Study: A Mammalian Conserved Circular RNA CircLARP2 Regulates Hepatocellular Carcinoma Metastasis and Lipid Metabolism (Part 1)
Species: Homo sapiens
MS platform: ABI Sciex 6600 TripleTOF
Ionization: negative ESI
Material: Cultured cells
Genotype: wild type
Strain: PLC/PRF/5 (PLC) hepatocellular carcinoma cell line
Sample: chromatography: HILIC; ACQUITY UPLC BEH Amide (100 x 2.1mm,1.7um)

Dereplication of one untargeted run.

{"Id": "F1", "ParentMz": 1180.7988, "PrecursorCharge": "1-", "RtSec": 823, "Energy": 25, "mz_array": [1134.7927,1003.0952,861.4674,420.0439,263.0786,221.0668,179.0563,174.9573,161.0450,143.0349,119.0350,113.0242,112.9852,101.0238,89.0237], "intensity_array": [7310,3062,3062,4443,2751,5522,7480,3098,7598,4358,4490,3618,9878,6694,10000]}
The ion is C61H114NO20-. Likely class: Sphingolipids. Confidence 0.95.
Peak assignments: m/z 1134.7927 C60H112NO18- (loss of CH2O2); m/z 420.0439 C14H14NO14-; m/z 263.0786 C10H15O8-; m/z 221.0668 C8H13O7-; m/z 179.0563 C6H11O6-; m/z 143.0349 C6H7O4-; m/z 119.0350 C4H7O4-; m/z 113.0242 C5H5O3-; m/z 101.0238 C4H5O3-; m/z 89.0237 C3H5O3-

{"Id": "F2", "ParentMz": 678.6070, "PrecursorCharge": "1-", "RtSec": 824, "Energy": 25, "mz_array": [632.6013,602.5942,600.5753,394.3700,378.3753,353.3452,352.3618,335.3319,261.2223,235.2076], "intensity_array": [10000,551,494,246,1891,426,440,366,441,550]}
The ion is C42H80NO5-. Confidence 1.00.
Peak assignments: m/z 632.6013 C41H78NO3- (loss of CH2O2); m/z 600.5753 C40H74NO2- (loss of C2H6O3); m/z 378.3753 C25H48NO-; m/z 261.2223 C18H29O-; m/z 235.2076 C16H27O-

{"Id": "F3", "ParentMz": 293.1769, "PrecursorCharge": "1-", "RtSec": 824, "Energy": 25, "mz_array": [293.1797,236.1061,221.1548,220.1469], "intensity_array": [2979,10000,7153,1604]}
C17H25O4-; most likely C17H26O4 as [M-H]-. No structure assigned. Confidence 0.99.
Possible structures for C17H26O4 [M-H]- (probability): CC(C)(C)C1=CC(O)(CCC(=O)O)C=C(C(C)(C)C)C1=O: 0.18; CCOC(=O)C1=CC(O)(C(C)(C)C)C(=O)C(C(C)(C)C)=C1: 0.04; (3,5-ditert-butyl-4-hydroxyphenyl) 3-hydroxypropanoate, CC(C)(C)c1cc(OC(=O)CCO)cc(C(C)(C)C)c1O: 0.04; other: 0.74
Peak assignments: m/z 293.1797 C17H25O4- (precursor); m/z 236.1061 C13H16O4-•; m/z 221.1548 C14H21O2- (loss of C3H4O2); m/z 220.1469 C14H20O2-•

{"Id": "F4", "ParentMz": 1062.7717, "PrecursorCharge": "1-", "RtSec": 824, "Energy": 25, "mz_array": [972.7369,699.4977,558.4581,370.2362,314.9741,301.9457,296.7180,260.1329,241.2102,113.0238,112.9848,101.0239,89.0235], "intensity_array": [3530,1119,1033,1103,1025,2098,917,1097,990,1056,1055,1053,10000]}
Unassigned.

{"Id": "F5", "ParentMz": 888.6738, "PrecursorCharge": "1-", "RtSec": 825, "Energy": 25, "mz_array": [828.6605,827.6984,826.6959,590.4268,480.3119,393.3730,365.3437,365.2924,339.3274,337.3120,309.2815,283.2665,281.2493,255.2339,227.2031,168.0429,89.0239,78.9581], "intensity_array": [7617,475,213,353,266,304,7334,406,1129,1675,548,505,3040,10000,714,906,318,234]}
The ion is C49H95NO10P-. Likely class: Glycerophospholipids. Confidence 0.99.
Peak assignments: m/z 365.3437 C24H45O2-; m/z 365.2924 C19H41O6-; m/z 339.3274 C22H43O2-; m/z 337.3120 C22H41O2-; m/z 309.2815 C20H37O2-; m/z 281.2493 C18H33O2-; m/z 255.2339 C16H31O2-; m/z 227.2031 C14H27O2-; m/z 168.0429 C4H11NO4P-

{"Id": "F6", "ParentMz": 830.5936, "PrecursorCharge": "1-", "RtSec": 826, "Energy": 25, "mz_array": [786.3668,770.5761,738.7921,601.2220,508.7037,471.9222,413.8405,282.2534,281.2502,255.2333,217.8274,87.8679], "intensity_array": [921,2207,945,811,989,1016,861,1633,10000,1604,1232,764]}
Fragments are those of a phosphatidylcholine. Mass fits PC 18:1_18:1, C44H84NO8P, as [M+HCOO]-. Double-bond positions are not determined.
Peak assignments: m/z 281.2502 C18H33O2-; m/z 255.2333 C16H31O2-

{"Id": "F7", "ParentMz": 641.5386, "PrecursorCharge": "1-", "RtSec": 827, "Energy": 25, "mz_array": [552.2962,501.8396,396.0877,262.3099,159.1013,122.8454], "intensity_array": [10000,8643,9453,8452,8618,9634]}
Not annotated.

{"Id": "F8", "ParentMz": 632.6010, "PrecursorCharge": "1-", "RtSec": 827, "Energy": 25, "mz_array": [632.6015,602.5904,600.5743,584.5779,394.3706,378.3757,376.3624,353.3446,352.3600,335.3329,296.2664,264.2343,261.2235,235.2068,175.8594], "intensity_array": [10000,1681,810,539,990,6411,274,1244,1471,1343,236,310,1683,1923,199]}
The ion is C41H78NO3-. Likely class: Fatty Acyls. Confidence 1.00.
Peak assignments: m/z 632.6015 C41H78NO3- (precursor); m/z 602.5904 C40H76NO2- (loss of CH2O); m/z 600.5743 C40H74NO2- (loss of CH4O); m/z 584.5779 C40H74NO- (loss of CH4O2); m/z 394.3706 C25H48NO2-; m/z 378.3757 C25H48NO-; m/z 353.3446 C23H45O2-; m/z 352.3600 C23H46NO-; m/z 335.3329 C23H43O-; m/z 264.2343 C17H30NO-; m/z 261.2235 C18H29O-; m/z 235.2068 C16H27O-

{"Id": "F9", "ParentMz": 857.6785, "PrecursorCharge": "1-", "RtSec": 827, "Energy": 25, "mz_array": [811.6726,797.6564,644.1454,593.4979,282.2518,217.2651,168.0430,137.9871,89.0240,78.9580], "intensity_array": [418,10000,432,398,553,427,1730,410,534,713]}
Level 3: SM 42:2;O2 | C47H93N2O6P | [M+HCOO]-. Only the total of carbons and double bonds is known.
Peak assignments: m/z 811.6726 C47H92N2O6P- (loss of CH2O2); m/z 797.6564 C46H90N2O6P- (loss of C2H4O2); m/z 168.0430 C4H11NO4P-; m/z 89.0240 C3H5O3-

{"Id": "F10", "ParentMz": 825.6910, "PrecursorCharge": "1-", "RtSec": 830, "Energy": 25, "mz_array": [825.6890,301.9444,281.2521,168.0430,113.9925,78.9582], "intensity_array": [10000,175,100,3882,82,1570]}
C48H94N2O6P-; most likely C48H95N2O6P as [M-H]-. No structure assigned. Likely class: Sphingolipids. Confidence 0.91.
Peak assignments: m/z 825.6890 C48H94N2O6P- (precursor); m/z 168.0430 C4H11NO4P-

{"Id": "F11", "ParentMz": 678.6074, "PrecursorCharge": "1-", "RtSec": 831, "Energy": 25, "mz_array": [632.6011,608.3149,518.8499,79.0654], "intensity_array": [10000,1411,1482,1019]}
The ion is C42H80NO5-. Confidence 0.92.
Peak assignments: m/z 632.6011 C41H78NO3- (loss of CH2O2)

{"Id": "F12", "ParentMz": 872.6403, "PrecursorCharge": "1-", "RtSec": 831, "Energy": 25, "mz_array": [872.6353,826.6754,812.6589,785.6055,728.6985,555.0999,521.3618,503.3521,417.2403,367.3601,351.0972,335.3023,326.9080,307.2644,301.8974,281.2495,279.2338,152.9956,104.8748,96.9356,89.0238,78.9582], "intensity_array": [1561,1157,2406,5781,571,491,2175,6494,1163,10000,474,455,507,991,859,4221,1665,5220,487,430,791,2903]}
PS 18:1_24:0, C48H92NO10P, [M-H]-; phosphatidylserine by its class-specific fragments.
Peak assignments: m/z 872.6353 C48H91NO10P- (precursor); m/z 521.3618 C27H54O7P-; m/z 503.3521 C27H52O6P-; m/z 367.3601 C24H47O2-; m/z 307.2644 C20H35O2-; m/z 281.2495 C18H33O2-; m/z 279.2338 C18H31O2-; m/z 152.9956 C3H6O5P-; m/z 89.0238 C3H5O3-

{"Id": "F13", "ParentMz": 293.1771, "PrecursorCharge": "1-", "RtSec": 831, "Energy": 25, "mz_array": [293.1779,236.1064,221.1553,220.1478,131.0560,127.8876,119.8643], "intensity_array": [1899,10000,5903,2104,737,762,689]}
C17H25O4-; most likely C17H26O4 as [M-H]-. No structure assigned. Confidence 0.98.
Possible structures for C17H26O4 [M-H]- (probability): CC(C)(C)C1=CC(O)(CCC(=O)O)C=C(C(C)(C)C)C1=O: 0.18; CCOC(=O)C1=CC(O)(C(C)(C)C)C(=O)C(C(C)(C)C)=C1: 0.04; (3,5-ditert-butyl-4-hydroxyphenyl) 3-hydroxypropanoate, CC(C)(C)c1cc(OC(=O)CCO)cc(C(C)(C)C)c1O: 0.04; other: 0.74
Peak assignments: m/z 293.1779 C17H25O4- (precursor); m/z 236.1064 C13H16O4-•; m/z 221.1553 C14H21O2- (loss of C3H4O2); m/z 220.1478 C14H20O2-•

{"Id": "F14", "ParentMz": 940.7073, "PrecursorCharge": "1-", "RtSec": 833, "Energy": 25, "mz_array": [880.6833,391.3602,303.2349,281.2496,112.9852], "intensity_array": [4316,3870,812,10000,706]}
Head-group and chain ions give phosphatidylcholine: PC 18:1_26:2, C52H98NO8P, [M+HCOO]-. Double-bond positions are not determined.
Peak assignments: m/z 880.6833 C51H95NO8P- (loss of C2H4O2); m/z 391.3602 C26H47O2-; m/z 303.2349 C20H31O2-; m/z 281.2496 C18H33O2-

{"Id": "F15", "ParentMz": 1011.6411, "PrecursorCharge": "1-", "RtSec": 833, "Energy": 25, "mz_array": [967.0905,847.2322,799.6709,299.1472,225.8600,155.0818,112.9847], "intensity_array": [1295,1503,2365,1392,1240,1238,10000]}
Not annotated.

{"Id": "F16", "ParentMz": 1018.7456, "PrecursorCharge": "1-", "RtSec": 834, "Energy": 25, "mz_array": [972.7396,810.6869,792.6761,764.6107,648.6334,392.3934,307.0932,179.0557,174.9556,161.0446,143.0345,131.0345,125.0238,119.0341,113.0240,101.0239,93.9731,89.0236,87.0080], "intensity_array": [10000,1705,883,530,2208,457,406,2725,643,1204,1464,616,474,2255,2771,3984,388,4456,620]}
The ion is C55H104NO15-. Likely class: Sphingolipids. Confidence 0.99.
Peak assignments: m/z 972.7396 C54H102NO13- (loss of CH2O2); m/z 810.6869 C48H92NO8-; m/z 792.6761 C48H90NO7-; m/z 648.6334 C42H82NO3-; m/z 143.0345 C6H7O4-; m/z 131.0345 C5H7O4-; m/z 113.0240 C5H5O3-; m/z 101.0239 C4H5O3-

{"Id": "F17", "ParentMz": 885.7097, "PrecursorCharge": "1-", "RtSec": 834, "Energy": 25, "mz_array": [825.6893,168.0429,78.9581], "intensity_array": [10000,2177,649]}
[M+HCOO]- of SM 44:2;O2, C49H97N2O6P (rule-based lipid annotation). Sum composition; the individual chains are not resolved.
Peak assignments: m/z 825.6893 C48H94N2O6P- (loss of C2H4O2); m/z 168.0429 C4H11NO4P-

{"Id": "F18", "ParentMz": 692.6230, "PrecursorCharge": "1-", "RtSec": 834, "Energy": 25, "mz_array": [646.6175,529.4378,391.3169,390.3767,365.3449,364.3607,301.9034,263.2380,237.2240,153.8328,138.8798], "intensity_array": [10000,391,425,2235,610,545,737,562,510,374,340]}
The ion is C43H82NO5-. Likely class: Sphingolipids. Confidence 1.00.
Peak assignments: m/z 646.6175 C42H80NO3- (loss of CH2O2); m/z 364.3607 C24H46NO-; m/z 263.2380 C18H31O-; m/z 237.2240 C16H29O-

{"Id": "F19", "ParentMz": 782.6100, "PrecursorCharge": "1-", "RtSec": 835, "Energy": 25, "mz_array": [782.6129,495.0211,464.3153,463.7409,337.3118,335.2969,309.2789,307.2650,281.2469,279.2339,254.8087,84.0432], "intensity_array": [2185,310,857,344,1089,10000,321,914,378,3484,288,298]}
C45H85NO7P-; most likely C45H86NO7P as [M-H]-. No structure assigned. Likely class: Glycerophospholipids. Confidence 0.98.
Peak assignments: m/z 782.6129 C45H85NO7P- (precursor); m/z 464.3153 C23H47NO6P-; m/z 337.3118 C22H41O2-; m/z 335.2969 C22H39O2-; m/z 307.2650 C20H35O2-; m/z 279.2339 C18H31O2-

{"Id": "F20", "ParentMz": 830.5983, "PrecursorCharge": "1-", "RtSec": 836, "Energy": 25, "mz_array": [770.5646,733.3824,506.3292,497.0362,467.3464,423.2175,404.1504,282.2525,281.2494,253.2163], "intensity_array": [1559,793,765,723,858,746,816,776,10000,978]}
C45H85NO10P-; most likely C44H84NO8P as [M+HCOO]-. No structure assigned. Likely class: Glycerophospholipids. Confidence 0.93.
Peak assignments: m/z 423.2175 C19H36O8P-; m/z 404.1504 C17H27NO8P-; m/z 281.2494 C18H33O2-

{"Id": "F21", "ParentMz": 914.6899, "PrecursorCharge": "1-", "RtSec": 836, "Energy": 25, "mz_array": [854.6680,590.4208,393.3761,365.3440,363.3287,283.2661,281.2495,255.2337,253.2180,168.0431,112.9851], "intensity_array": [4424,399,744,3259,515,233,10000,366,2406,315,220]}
Level 3: PC 18:1_24:1 | C50H96NO8P | [M+HCOO]-. Double-bond positions are not determined.
Peak assignments: m/z 854.6680 C49H93NO8P- (loss of C2H4O2); m/z 393.3761 C26H49O2-; m/z 365.3440 C24H45O2-; m/z 363.3287 C24H43O2-; m/z 281.2495 C18H33O2-; m/z 253.2180 C16H29O2-

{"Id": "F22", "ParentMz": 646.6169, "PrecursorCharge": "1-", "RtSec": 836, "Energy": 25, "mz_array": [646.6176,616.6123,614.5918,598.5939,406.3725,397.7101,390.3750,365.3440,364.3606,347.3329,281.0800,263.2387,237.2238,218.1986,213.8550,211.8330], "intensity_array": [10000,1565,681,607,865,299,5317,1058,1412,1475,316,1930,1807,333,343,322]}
The ion is C42H80NO3-. Likely class: Sphingolipids. Confidence 1.00.
Peak assignments: m/z 646.6176 C42H80NO3- (precursor); m/z 614.5918 C41H76NO2- (loss of CH4O); m/z 598.5939 C41H76NO- (loss of CH4O2); m/z 390.3750 C26H48NO-; m/z 365.3440 C24H45O2-; m/z 364.3606 C24H46NO-; m/z 347.3329 C24H43O-; m/z 263.2387 C18H31O-; m/z 237.2238 C16H29O-

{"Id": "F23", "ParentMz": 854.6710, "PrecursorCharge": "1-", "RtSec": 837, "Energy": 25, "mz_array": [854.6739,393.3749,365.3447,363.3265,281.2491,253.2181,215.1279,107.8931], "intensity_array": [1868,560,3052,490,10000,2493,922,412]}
The ion is C49H93NO8P-. Likely class: Glycerophospholipids. Confidence 0.99.
Peak assignments: m/z 854.6739 C49H93NO8P- (precursor); m/z 393.3749 C26H49O2-; m/z 365.3447 C24H45O2-; m/z 281.2491 C18H33O2-; m/z 253.2181 C16H29O2-

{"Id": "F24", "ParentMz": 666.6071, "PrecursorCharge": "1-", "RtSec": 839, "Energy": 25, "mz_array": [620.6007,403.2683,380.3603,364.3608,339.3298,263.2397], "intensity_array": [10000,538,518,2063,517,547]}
The ion is C41H80NO5-. Likely class: Sphingolipids. Confidence 1.00.
Peak assignments: m/z 620.6007 C40H78NO3- (loss of CH2O2); m/z 263.2397 C18H31O-

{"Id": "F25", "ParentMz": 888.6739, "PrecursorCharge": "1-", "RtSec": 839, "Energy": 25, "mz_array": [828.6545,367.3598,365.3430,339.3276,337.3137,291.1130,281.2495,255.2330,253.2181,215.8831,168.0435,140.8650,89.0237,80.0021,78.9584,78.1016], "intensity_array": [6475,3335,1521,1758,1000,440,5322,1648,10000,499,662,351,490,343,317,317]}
phosphatidylcholine; PC 40:1; C48H94NO8P; [M+HCOO]-. Sum composition; the individual chains are not resolved.
Peak assignments: m/z 367.3598 C24H47O2-; m/z 365.3430 C24H45O2-; m/z 339.3276 C22H43O2-; m/z 281.2495 C18H33O2-; m/z 255.2330 C16H31O2-; m/z 253.2181 C16H29O2-; m/z 168.0435 C4H11NO4P-
